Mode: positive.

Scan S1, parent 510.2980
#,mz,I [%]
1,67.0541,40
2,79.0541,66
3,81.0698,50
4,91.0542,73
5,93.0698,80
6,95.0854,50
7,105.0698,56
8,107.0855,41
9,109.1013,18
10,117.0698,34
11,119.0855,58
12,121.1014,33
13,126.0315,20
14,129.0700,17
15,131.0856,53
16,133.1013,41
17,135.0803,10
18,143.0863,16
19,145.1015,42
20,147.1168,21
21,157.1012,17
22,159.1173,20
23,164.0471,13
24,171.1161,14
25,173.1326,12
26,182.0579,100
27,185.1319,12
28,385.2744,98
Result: Ion C27H45NO6P+, likely [M+H]+ of C27H44NO6P; structure open. Class: Glycerophospholipids. Estimated probability 0.84. It comes off at 17.6 min.

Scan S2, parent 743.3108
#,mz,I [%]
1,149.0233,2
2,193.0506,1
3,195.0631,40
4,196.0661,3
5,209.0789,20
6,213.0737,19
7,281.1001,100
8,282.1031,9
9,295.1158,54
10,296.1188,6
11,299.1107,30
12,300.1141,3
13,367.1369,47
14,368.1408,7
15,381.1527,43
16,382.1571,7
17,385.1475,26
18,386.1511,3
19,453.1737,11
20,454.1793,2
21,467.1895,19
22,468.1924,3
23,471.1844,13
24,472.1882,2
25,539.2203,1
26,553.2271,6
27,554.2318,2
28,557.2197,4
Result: Peaks explained: 381.1527 C17H26NaO8+, 367.1369 C16H24NaO8+, 299.1107 C12H20NaO7+, 295.1158 C13H20NaO6+, 281.1001 C12H18NaO6+, 195.0631 C8H12NaO4+. Ion C33H52NaO17+, likely [M+Na]+ of C33H52O17; structure open. Class: Carboxylic acids and derivatives. Estimated probability 0.99. It comes off at 17.8 min.
Candidates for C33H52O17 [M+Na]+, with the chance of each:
COC(=O)CC(C)OC(=O)CC(C)OC(=O)CC(C)OC(=O)CC(C)OC(=O)CC(C)OC(=O)CC(C)OC(=O)CC(C)OC(=O)CC(C)O (in silico) 16%
none of these 84%

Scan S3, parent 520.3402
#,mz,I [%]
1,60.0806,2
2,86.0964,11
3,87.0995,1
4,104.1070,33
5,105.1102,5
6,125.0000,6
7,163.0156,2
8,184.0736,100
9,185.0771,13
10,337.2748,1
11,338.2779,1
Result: lysophosphatidylcholine; LPC 18:2; C26H50NO7P; [M+H]+. Double-bond position and branching are not determined. It comes off at 17.9 min.

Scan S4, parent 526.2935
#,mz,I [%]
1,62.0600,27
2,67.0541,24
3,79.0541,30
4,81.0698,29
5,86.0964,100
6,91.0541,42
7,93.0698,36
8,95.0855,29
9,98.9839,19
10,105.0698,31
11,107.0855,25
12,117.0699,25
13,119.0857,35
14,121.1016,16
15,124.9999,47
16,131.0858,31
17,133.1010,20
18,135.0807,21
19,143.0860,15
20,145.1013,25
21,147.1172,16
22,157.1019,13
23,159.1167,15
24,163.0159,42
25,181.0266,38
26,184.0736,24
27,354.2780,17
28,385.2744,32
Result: Assigned ions: 163.0159 C5H8O4P+, 124.9999 C2H6O4P+, 91.0541 C7H7+, 86.0964 C5H12N+. The ion is C27H45NO7P+. Class: Glycerophospholipids. Estimated probability 0.96. It comes off at 17.9 min.

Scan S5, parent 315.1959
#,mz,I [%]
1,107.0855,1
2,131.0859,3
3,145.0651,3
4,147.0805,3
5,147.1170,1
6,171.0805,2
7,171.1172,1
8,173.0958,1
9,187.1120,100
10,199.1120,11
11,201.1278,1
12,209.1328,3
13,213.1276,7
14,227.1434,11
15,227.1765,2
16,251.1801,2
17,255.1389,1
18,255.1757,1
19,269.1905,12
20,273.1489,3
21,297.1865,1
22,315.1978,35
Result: Main product ions: 269.1905 C19H25O+, 199.1120 C14H15O+, 187.1120 C13H15O+. Level 2: 1,4a-dimethyl-9-oxo-7-propan-2-yl-3,4,10,10a-tetrahydro-2H-phenanthrene-1-carboxylic acid | C20H26O3 | [M+H]+ | CC(C)c1ccc2c(c1)C(=O)CC1C(C)(C(=O)O)CCCC21C. Compound class: Lipids and lipid-like molecules > Prenol lipids. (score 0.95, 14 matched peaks). It comes off at 18.0 min.

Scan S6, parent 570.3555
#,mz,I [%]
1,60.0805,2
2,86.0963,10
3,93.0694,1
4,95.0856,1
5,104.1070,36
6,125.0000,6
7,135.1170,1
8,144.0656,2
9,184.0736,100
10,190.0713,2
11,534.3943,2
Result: Peaks explained: 184.0736 C5H15NO4P+, 104.1070 C5H14NO+, 86.0963 C5H12N+. Level 3: LPC 22:5 | C30H52NO7P | [M+H]+. The chain is known only by its carbons and double bonds. It comes off at 18.2 min.

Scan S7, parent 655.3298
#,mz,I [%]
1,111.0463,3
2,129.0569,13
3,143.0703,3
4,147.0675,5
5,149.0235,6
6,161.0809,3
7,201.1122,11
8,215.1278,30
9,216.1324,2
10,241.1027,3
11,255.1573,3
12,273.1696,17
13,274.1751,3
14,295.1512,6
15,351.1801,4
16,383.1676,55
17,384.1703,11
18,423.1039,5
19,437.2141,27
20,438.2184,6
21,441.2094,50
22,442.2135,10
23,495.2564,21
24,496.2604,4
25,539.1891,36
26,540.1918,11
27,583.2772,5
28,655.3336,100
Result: Ion C31H52NaO13+, likely [M+Na]+ of C31H52O13; structure open. Estimated probability 0.92. It comes off at 18.3 min.

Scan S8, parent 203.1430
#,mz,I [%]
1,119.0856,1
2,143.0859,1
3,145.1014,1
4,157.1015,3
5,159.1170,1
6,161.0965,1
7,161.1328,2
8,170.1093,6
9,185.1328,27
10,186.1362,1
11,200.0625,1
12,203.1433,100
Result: The ion is C14H19O+. Estimated probability 1.00. It comes off at 18.4 min.

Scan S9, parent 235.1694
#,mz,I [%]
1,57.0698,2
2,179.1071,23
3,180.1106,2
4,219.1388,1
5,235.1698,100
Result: Fragment formulas: 179.1071 C11H15O2+, 57.0698 C4H9+. [M+H]+ of C15H22O2: 3,5-Ditert-butyl-4-hydroxybenzaldehyde, CC(C)(C)c1cc(C=O)cc(C(C)(C)C)c1O. Estimated probability 0.91. It comes off at 18.5 min.
Candidates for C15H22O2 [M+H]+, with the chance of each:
3,5-Ditert-butyl-4-hydroxybenzaldehyde, CC(C)(C)c1cc(C=O)cc(C(C)(C)C)c1O 91%
3,5-Di-tert-butylsalicylaldehyde, CC(C)(C)c1cc(C=O)c(O)c(C(C)(C)C)c1 5%
none of these 4%

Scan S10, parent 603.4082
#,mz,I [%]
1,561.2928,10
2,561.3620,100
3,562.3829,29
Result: The ion is C30H60NaO10+. Class: Organooxygen compounds. This ion alone may not settle the call. Estimated probability 0.94. It comes off at 18.5 min.

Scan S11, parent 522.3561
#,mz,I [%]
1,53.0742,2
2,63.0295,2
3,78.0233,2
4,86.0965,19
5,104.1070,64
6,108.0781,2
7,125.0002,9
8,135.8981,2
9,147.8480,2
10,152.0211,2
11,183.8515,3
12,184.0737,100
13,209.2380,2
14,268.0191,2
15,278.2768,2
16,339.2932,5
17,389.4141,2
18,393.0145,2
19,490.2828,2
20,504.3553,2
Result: Assigned ions: 184.0737 C5H15NO4P+, 125.0002 C2H6O4P+, 104.1070 C5H14NO+, 86.0965 C5H12N+. Level 3: LPC 18:1 | C26H52NO7P | [M+H]+. It comes off at 18.5 min.

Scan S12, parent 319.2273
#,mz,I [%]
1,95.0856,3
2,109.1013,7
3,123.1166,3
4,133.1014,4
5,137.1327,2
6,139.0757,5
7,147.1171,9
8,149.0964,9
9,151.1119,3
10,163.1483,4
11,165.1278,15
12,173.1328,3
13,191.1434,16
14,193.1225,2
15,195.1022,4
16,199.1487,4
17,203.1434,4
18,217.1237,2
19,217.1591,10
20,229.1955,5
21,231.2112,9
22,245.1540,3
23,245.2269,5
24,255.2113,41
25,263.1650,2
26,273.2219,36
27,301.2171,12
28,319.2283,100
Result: Ion C20H31O3+, likely [M+H]+ of C20H30O3; structure open. Class: Prenol lipids. Estimated probability 0.95. It comes off at 18.6 min.

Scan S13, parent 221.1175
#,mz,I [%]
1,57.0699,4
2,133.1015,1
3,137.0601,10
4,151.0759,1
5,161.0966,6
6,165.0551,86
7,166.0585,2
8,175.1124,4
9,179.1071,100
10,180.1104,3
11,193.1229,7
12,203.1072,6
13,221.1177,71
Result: The ion is C13H17O3+. Estimated probability 1.00. It comes off at 18.6 min.

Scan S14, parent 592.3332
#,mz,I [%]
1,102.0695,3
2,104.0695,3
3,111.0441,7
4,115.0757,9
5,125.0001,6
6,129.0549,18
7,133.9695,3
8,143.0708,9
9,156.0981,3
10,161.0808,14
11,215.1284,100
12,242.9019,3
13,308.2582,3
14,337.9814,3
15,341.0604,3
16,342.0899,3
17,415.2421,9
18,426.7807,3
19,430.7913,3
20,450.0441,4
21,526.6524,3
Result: Ion C28H50NO12+, likely [M+NH4]+ of C28H46O12; structure open. Estimated probability 0.92. It comes off at 18.7 min.

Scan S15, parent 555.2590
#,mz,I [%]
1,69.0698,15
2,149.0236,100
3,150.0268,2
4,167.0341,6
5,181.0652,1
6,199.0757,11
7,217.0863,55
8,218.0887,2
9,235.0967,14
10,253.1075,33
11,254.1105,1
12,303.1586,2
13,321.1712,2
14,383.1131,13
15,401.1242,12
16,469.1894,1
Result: Ion formula probably C31H39O9+. This ion alone may not settle the call. Estimated probability 0.68. It comes off at 18.9 min.

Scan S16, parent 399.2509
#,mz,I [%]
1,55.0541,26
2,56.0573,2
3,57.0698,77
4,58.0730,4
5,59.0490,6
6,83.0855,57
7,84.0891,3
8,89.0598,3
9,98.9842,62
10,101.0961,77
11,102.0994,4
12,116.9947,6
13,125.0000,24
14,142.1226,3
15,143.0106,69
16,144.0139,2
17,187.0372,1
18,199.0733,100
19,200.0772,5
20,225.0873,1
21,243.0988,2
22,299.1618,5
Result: Fragments: 199.0733 C6H16O5P+, 143.0106 C2H8O5P+, 101.0961 C6H13O+, 98.9842 H4O4P+, 83.0855 C6H11+, 57.0698 C4H9+. [M+H]+, C18H39O7P, CCCCOCCOP(=O)(OCCOCCCC)OCCOCCCC, Tri(butoxyethyl)phosphate [level 2]. Compound class: Organic phosphoric acids and derivatives. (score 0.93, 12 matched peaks). It comes off at 18.9 min.

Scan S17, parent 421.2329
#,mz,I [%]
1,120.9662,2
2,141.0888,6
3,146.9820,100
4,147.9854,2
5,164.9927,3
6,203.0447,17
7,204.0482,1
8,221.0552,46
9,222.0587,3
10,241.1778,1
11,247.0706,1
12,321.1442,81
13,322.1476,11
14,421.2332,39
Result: Ion C18H39NaO7P+, likely [M+Na]+ of C18H39O7P; structure open. Class: Organic phosphoric acids and derivatives. Estimated probability 1.00. It comes off at 18.9 min.
Candidates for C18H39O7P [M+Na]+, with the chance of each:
Tri(butoxyethyl)phosphate, CCCCOCCOP(=O)(OCCOCCCC)OCCOCCCC 17%
none of these 83%

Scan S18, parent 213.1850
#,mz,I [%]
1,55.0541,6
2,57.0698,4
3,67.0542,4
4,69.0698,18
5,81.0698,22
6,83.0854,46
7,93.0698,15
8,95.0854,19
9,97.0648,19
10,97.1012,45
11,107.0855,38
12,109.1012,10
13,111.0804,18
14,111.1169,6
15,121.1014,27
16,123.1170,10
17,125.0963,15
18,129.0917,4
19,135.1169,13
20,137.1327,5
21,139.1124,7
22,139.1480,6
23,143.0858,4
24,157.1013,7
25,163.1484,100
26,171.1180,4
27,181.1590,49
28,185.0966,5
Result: The ion is C13H25O2+. Estimated probability 1.00. It comes off at 19.4 min.
Candidates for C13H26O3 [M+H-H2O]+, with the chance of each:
methyl 5-hydroxydodecanoate, CCCCCCCC(O)CCCC(=O)OC 7%
methyl 10-hydroxydodecanoate, CCC(O)CCCCCCCCC(=O)OC 5%
methyl 4-hydroxydodecanoate, CCCCCCCCC(O)CCC(=O)OC 3%
none of these 85%

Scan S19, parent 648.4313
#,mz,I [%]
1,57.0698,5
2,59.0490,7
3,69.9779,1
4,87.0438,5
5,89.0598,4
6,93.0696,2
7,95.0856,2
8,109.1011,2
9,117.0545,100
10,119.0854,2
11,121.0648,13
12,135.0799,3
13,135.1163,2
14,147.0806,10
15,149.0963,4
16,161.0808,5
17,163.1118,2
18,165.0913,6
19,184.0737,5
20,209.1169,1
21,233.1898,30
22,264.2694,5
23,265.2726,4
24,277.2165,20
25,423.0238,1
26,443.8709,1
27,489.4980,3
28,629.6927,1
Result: Ion C33H62NO11+, likely [M+NH4]+ of C33H58O11; structure open. Class: Benzene and substituted derivatives. Estimated probability 0.99. It comes off at 19.6 min.
Candidates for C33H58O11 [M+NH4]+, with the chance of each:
COC(=O)COCCOCCOCCOCCOCCOCCOCCOCCOc1ccc(C(C)(C)CC(C)(C)C)cc1 (in silico) 19%
CCCCCCCCc1ccc(OCCOCCOCCOCCOCCOCCOCCOCCOCC(=O)OC)cc1 4%
none of these 77%

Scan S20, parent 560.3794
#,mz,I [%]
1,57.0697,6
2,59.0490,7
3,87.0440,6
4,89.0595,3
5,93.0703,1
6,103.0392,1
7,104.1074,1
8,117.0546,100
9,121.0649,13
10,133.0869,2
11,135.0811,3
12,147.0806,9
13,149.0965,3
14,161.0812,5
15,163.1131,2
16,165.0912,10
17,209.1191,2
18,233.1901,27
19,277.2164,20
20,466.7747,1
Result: Ion C29H54NO9+, likely [M+NH4]+ of C29H50O9; structure open. Class: Benzene and substituted derivatives. Estimated probability 0.99. It comes off at 19.7 min.
Candidates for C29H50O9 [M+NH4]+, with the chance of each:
COC(=O)COCCOCCOCCOCCOCCOCCOc1ccc(C(C)(C)CC(C)(C)C)cc1 (in silico) 22%
CCCCCCCCc1ccc(OCCOCCOCCOCCOCCOCCOCC(=O)OC)cc1 4%
none of these 74%

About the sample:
Source given for the study: environmental samples
Instrument: Q Exactive
Preparation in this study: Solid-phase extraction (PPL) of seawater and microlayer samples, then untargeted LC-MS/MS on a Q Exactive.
Material: total organic matter
Extract: solid-phase extraction (PPL)
Setting: seaspray mesocosm
Dataset: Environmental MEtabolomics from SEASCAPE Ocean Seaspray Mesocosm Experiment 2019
